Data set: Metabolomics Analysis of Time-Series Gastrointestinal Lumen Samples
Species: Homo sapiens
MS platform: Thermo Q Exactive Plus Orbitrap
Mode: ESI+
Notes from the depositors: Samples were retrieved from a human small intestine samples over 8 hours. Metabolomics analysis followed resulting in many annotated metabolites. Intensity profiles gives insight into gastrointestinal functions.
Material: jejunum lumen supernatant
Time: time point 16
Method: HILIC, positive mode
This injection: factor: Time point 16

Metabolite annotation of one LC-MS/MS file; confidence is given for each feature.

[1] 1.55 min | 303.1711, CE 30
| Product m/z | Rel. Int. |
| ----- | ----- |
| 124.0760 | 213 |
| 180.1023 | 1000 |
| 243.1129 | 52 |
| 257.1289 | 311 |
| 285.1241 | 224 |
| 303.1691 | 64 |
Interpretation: Ion formula probably C17H23N2O3+.

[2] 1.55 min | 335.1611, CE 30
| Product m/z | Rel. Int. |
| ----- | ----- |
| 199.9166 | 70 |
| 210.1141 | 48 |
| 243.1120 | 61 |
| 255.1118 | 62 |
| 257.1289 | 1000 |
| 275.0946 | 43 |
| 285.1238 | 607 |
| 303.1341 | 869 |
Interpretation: Ion C17H23N2O5+, likely [M+H]+ of C17H22N2O5; structure open.

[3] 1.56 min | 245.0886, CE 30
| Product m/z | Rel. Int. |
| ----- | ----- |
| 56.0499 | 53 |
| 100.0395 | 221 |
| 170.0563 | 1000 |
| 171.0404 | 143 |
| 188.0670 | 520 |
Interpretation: Ion C8H13N4O5+, likely [M+H]+ of C8H12N4O5; structure open. Class: Carboxylic acids and derivatives.

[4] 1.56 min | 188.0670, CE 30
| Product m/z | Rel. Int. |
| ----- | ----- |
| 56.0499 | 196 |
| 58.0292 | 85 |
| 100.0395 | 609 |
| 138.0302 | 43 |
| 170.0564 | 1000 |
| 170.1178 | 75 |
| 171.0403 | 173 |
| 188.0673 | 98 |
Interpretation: Composition C6H10N3O4+; not identified further. May be an in-source fragment of 3.

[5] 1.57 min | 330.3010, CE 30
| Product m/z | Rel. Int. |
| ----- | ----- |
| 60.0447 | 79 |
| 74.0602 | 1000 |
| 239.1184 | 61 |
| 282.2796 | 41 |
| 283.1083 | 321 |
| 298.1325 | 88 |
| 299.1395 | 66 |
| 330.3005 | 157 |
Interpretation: Composition C19H40NO3+; not identified further.

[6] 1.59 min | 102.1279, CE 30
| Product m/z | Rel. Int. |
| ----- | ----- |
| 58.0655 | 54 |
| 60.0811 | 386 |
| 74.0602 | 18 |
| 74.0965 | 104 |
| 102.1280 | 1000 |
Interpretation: Composition C6H16N+; not identified further.

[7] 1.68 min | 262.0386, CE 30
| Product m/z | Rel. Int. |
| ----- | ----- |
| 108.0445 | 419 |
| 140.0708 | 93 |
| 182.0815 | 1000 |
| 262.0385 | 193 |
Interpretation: Composition C9H12NO6S+; not identified further. Class: Organic sulfuric acids and derivatives.

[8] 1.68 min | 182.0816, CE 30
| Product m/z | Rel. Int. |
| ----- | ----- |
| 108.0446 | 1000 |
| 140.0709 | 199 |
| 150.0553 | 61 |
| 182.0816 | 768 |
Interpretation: Composition C9H12NO3+; not identified further.

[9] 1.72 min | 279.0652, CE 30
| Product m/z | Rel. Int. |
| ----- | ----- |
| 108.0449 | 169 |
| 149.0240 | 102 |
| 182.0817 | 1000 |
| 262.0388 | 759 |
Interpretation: Ion C9H15N2O6S+, likely [M+NH4]+ of C9H11NO6S; structure open.
Chance of each structure for C9H11NO6S [M+NH4]+: (4-acetamido-2-methoxyphenyl) hydrogen sulfate, COc1cc(NC(C)=O)ccc1OS(=O)(=O)O 21%; COc1ccc(NC(C)=O)cc1OS(=O)(=O)O (in silico) 9%; 2-methoxyacetaminophen sulfate, COc1cc(OS(=O)(=O)O)ccc1NC(C)=O 4%; other 66%

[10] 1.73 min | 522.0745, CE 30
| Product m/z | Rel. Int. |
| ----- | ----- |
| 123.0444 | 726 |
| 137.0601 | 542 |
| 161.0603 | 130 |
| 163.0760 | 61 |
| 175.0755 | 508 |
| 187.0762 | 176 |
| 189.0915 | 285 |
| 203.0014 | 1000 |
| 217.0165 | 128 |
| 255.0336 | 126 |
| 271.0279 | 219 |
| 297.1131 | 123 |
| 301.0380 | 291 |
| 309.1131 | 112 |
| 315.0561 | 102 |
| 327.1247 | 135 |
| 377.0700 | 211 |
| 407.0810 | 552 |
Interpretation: Ion C19H24NO12S2+, likely [M+NH4]+ of C19H20O12S2; structure open. Class: Furanoid lignans.
Chance of each structure for C19H20O12S2 [M+NH4]+: COc1cc(C2OCC3C(c4ccc(OS(=O)(=O)O)c(O)c4)OCC23)ccc1OS(=O)(=O)O (in silico) 9%; COc1cc(C2OCC3C(c4ccc(O)c(OS(=O)(=O)O)c4)OCC23)ccc1OS(=O)(=O)O (in silico) 6%; other 85%

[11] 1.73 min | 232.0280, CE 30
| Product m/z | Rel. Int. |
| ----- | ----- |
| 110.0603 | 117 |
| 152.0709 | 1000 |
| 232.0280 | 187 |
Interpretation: Paracetamol sulfate, CC(=O)Nc1ccc(OS(=O)(=O)O)cc1; C8H9NO5S, [M+H]+. No standard was run. Class: Organic sulfuric acids and derivatives.
Chance of each structure for C8H9NO5S [M+H]+: Paracetamol sulfate, CC(=O)Nc1ccc(OS(=O)(=O)O)cc1 91%; other 9%

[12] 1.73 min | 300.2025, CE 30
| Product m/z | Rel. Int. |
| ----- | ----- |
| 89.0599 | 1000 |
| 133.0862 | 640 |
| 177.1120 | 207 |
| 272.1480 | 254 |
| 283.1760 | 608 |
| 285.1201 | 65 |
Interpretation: Hexaethylene glycol, OCCOCCOCCOCCOCCOCCO; C12H26O7, [M+NH4]+. No standard was run.
Chance of each structure for C12H26O7 [M+NH4]+: Hexaethylene glycol, OCCOCCOCCOCCOCCOCCO 92%; other 8%
